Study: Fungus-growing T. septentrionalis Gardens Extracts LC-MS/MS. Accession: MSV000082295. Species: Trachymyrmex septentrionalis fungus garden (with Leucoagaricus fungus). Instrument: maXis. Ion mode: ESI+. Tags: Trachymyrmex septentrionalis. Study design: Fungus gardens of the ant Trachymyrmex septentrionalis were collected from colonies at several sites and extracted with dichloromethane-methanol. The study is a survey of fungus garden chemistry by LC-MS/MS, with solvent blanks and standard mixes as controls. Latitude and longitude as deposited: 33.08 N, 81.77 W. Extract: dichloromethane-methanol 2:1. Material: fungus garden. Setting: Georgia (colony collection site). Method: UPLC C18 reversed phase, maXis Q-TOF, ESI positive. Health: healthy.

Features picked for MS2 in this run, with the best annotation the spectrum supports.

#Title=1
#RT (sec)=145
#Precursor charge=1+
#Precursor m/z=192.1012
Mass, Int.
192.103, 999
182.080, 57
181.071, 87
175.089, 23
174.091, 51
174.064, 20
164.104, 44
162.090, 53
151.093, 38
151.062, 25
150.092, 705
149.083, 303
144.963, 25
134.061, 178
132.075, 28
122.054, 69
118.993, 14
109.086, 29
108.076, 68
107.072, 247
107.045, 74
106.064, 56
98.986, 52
The ion is C11H14NO2+.
Peak assignments: 106.064: C7H8N+ loss of C4H6O2; 107.072: C7H9N+•; 134.061: C8H8NO+ loss of C3H6O; 149.083: C9H11NO+•; 150.092: C9H12NO+ loss of C2H2O; 174.091: C11H12NO+ loss of H2O; 192.103: C11H14NO2+ precursor

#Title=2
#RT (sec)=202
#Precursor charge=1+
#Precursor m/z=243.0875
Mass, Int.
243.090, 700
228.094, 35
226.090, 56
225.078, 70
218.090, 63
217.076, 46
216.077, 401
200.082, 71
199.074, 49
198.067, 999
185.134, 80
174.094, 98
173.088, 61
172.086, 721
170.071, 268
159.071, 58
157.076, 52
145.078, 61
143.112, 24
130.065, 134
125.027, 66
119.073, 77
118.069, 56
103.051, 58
Level 3: C12H10N4O2 | [M+H]+ | lumichrome or isomer | Cc1cc2nc3nc(O)nc(O)c3nc2cc1C.
Peak assignments: 130.065: C9H8N+ loss of C3H3N3O2; 157.076: C10H9N2+ loss of C2H2N2O2; 170.071: C10H8N3+ loss of C2H3NO2; 172.086: C10H10N3+ loss of C2HNO2; 198.067: C11H8N3O+ loss of CH3NO; 200.082: C11H10N3O+ loss of HNCO; 216.077: C11H10N3O2+ loss of HCN; 243.090: C12H11N4O2+ precursor

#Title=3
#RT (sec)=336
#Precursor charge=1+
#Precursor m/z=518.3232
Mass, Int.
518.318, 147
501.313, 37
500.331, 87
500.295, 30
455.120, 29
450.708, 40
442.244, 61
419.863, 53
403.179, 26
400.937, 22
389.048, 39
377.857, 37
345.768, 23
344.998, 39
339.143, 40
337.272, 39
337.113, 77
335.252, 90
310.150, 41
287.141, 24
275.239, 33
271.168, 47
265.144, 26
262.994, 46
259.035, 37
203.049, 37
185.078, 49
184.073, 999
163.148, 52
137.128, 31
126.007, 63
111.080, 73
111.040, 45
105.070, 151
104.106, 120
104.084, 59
lysophosphatidylcholine; LPC 18:3; C26H48NO7P; [M+H]+.
Peak assignments: 105.070: C8H9+; 111.080: C7H11O+; 163.148: C12H19+; 184.073: C5H15NO4P+

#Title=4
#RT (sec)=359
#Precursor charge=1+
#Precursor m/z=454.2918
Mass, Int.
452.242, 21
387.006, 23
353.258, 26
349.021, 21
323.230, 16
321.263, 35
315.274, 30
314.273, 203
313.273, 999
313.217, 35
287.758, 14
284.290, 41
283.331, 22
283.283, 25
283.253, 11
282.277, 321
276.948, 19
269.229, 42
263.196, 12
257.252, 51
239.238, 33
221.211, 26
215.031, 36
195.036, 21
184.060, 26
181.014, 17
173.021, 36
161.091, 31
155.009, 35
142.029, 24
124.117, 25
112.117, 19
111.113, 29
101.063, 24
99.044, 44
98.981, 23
[M+H]+ of LPE 16:0, C21H44NO7P (rule-based lipid annotation).
Peak assignments: 99.044: C5H7O2+; 269.229: C20H29+ loss of CH16NO7P; 282.277: C18H36NO+ loss of C3H9O6P; 313.273: C19H37O3+ loss of C2H8NO4P

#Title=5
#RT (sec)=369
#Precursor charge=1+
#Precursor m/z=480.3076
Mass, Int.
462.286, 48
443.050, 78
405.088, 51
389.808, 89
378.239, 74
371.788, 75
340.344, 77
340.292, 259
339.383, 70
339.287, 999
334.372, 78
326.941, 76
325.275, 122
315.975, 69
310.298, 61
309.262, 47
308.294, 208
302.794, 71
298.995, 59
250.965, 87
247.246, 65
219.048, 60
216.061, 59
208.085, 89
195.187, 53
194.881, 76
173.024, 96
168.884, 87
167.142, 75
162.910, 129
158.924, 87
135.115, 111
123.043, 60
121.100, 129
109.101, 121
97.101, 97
[M+H]+ of LPE 18:1, C23H46NO7P (rule-based lipid annotation).
Peak assignments: 97.101: C7H13+; 109.101: C8H13+; 123.043: C7H7O2+; 167.142: C11H19O+; 308.294: C20H38NO+ loss of C3H9O6P; 325.275: C20H37O3+ loss of C3H10NO4P; 339.287: C21H39O3+ loss of C2H8NO4P; 378.239: C18H37NO5P+ loss of C5H10O2

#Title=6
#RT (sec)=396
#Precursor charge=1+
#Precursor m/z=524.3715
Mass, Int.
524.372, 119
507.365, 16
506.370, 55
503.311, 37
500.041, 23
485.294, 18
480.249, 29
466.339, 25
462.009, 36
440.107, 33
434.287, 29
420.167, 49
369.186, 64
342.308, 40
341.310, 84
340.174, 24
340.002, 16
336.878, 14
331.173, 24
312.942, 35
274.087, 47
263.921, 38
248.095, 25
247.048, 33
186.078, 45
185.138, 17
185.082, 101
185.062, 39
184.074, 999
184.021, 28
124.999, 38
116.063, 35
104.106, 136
LPC 18:0, C26H54NO7P, [M+H]+; lysophosphatidylcholine by its class-specific fragments.
Peak assignments: 104.106: C5H14NO+; 184.074: C5H15NO4P+; 185.082: C9H13O4+; 524.372: C26H55NO7P+ precursor

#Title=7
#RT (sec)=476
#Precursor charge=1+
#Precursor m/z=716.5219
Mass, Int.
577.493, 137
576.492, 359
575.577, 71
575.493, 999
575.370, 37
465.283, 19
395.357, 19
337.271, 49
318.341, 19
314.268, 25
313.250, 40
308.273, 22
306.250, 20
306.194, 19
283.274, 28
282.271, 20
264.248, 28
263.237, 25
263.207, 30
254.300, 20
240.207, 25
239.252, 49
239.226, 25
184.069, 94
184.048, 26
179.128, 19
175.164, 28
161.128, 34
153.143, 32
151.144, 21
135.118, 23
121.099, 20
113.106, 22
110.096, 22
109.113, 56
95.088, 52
The ion is C39H75NO8P+.

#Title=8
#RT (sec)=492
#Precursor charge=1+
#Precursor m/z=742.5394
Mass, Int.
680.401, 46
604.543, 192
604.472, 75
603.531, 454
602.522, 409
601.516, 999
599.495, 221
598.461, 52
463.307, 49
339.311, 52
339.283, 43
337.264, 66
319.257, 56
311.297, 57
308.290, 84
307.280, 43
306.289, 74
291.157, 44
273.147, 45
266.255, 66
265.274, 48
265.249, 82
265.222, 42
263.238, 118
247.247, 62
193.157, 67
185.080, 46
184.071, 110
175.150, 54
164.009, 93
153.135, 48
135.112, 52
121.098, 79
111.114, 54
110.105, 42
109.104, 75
The ion is C41H77NO8P+. Likely class: Glycerophospholipids.
Peak assignments: 175.150: C13H19+; 185.080: C9H13O4+; 263.238: C18H31O+; 291.157: C17H23O4+; 598.461: C34H65NO5P+ loss of C7H12O3; 601.516: C39H69O4+ loss of C2H8NO4P

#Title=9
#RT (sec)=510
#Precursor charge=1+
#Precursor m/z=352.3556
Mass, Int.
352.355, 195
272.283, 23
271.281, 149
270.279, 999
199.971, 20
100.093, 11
Likely formula C23H45NO ([M+H]+, ion C23H46NO+).
Possible structures for C23H45NO [M+H]+ (probability): 0.25 N-cyclohexylheptadecanamide, CCCCCCCCCCCCCCCCC(=O)NC1CCCCC1; 0.04 CCCCCCCCCCCCCCCC(=O)N(C)C1CCCCC1 (in silico); 0.71 none of these
Peak assignments: 270.279: C17H36NO+ loss of C6H10; 352.355: C23H46NO+ precursor

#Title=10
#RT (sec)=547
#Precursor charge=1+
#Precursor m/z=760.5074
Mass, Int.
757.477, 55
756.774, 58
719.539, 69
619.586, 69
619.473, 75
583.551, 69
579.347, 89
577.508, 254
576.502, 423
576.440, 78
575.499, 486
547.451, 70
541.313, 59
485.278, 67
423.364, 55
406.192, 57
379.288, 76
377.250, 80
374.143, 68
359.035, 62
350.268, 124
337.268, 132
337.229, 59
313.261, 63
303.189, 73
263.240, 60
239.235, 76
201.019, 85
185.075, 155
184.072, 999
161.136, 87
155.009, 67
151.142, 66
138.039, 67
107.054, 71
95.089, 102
PS 34:2, C40H74NO10P, [M+H]+; phosphatidylserine by its class-specific fragments.
Peak assignments: 138.039: C3H8NO5+; 239.235: C16H31O+; 350.268: C21H36NO3+; 377.250: C26H33O2+; 541.313: C25H50O10P+; 576.502: C36H66NO4+ loss of C4H9O6P; 619.473: C34H68O7P+ loss of C6H7NO3

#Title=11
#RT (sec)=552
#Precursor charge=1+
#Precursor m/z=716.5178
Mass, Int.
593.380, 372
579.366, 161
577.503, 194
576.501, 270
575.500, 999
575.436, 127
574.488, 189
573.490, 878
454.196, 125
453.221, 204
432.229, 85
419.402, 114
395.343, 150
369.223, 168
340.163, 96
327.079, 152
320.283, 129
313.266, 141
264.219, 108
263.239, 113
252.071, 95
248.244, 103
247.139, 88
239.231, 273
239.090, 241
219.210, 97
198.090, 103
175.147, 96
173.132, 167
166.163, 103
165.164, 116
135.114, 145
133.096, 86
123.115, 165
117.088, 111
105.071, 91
PE 34:2, C39H74NO8P, [M+H]+; phosphatidylethanolamine by its class-specific fragments.
Peak assignments: 105.071: C8H9+; 165.164: C12H21+; 173.132: C13H17+; 219.210: C16H27+; 239.090: C12H15O5+; 263.239: C18H31O+; 264.219: C13H30NO4+; 369.223: C27H29O+; 573.490: C37H65O4+ loss of C2H10NO4P; 575.500: C37H67O4+ loss of C2H8NO4P

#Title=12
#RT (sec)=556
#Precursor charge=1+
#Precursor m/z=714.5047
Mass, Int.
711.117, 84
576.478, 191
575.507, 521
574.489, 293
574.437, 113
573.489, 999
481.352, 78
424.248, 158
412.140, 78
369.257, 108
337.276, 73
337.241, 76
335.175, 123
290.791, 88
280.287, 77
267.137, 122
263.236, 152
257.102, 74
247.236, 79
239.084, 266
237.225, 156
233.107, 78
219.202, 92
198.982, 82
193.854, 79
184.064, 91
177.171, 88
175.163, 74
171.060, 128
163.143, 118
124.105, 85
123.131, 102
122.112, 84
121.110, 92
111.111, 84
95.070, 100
Level 3: PE 34:3 | C39H72NO8P | [M+H]+.
Peak assignments: 263.236: C18H31O+; 335.175: C19H28O3P+; 337.276: C21H37O3+; 424.248: C19H39NO7P+; 573.489: C37H65O4+ loss of C2H8NO4P; 575.507: C37H67O4+ loss of C2H6NO4P; 576.478: C32H67NO5P+ loss of C7H6O3

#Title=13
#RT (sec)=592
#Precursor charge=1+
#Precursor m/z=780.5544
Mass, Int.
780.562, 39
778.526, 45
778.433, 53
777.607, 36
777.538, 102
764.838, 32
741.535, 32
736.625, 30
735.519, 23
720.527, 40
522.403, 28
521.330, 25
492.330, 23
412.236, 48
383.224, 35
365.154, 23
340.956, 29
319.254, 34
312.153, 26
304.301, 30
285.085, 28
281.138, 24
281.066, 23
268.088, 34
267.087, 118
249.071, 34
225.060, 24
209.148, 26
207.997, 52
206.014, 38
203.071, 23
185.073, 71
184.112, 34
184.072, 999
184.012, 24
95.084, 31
Lipid: PC 36:5 (C44H78NO8P, [M+H]+). Only the total of carbons and double bonds is known.
Peak assignments: 184.072: C5H15NO4P+; 780.562: C44H79NO8P+ precursor

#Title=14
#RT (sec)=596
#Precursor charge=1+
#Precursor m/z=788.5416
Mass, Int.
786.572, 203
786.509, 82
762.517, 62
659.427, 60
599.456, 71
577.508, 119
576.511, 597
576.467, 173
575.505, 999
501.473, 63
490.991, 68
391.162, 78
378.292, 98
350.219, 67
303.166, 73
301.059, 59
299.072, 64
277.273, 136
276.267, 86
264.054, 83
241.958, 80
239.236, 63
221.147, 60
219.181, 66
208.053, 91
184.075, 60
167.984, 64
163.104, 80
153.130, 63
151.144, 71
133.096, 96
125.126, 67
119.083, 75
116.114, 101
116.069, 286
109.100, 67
The ion is C42H79NO10P+. Likely class: Glycerophospholipids.
Peak assignments: 239.236: C16H31O+; 276.267: C19H34N+; 350.219: C16H32NO7+; 575.505: C37H67O4+; 659.427: C35H64O9P+ loss of C7H15NO

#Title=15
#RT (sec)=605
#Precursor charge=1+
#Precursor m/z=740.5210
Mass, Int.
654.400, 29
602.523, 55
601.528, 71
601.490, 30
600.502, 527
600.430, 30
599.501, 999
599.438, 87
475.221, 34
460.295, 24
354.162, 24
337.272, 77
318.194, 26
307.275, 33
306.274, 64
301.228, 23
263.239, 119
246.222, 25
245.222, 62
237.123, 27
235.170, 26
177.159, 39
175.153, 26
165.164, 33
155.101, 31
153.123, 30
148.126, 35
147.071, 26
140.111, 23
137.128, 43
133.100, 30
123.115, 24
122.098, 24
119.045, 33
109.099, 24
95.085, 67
phosphatidylethanolamine; PE 36:4; C41H74NO8P; [M+H]+. Only the total of carbons and double bonds is known.
Peak assignments: 95.085: C7H11+; 263.239: C18H31O+; 337.272: C21H37O3+; 599.501: C39H67O4+ loss of C2H8NO4P; 600.502: C38H66NO4+ loss of C3H9O4P

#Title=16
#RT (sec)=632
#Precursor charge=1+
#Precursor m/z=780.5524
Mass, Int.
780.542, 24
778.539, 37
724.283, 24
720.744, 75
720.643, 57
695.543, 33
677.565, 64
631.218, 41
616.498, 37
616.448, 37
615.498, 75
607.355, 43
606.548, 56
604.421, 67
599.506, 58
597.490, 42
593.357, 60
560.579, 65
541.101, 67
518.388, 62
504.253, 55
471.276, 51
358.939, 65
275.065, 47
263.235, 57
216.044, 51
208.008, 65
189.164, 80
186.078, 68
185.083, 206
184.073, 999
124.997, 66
Fragments are those of a phosphatidylcholine. Mass fits PC 36:5, C44H78NO8P, as [M+H]+.
Peak assignments: 184.073: C5H15NO4P+; 185.083: C12H11NO+•; 189.164: C14H21+; 560.579: C38H74NO+; 593.357: C33H54O7P+ loss of C11H25NO; 599.506: C39H67O4+ loss of C5H12NO4P; 606.548: C38H72NO4+ loss of C6H7O4P; 615.498: C39H67O5+ loss of C5H12NO3P; 677.565: C42H78O4P+ loss of C2HNO4

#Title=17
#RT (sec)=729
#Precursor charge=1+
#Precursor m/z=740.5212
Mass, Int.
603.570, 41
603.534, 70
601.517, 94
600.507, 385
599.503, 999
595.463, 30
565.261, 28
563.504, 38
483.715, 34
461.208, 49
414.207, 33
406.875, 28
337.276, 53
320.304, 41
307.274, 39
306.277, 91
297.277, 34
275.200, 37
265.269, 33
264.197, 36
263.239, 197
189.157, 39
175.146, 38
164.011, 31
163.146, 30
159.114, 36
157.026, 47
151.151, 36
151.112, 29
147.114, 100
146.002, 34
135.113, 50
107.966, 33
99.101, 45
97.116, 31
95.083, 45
Fragments are those of a phosphatidylethanolamine. Mass fits PE 36:4, C41H74NO8P, as [M+H]+.
Peak assignments: 157.026: C3H10O5P+; 263.239: C18H31O+; 337.276: C21H37O3+; 599.503: C39H67O4+ loss of C2H8NO4P; 601.517: C39H69O4+ loss of C2H6NO4P; 603.534: C39H71O4+ loss of C2H4NO4P; 603.570: C40H75O3+ loss of CNO5P
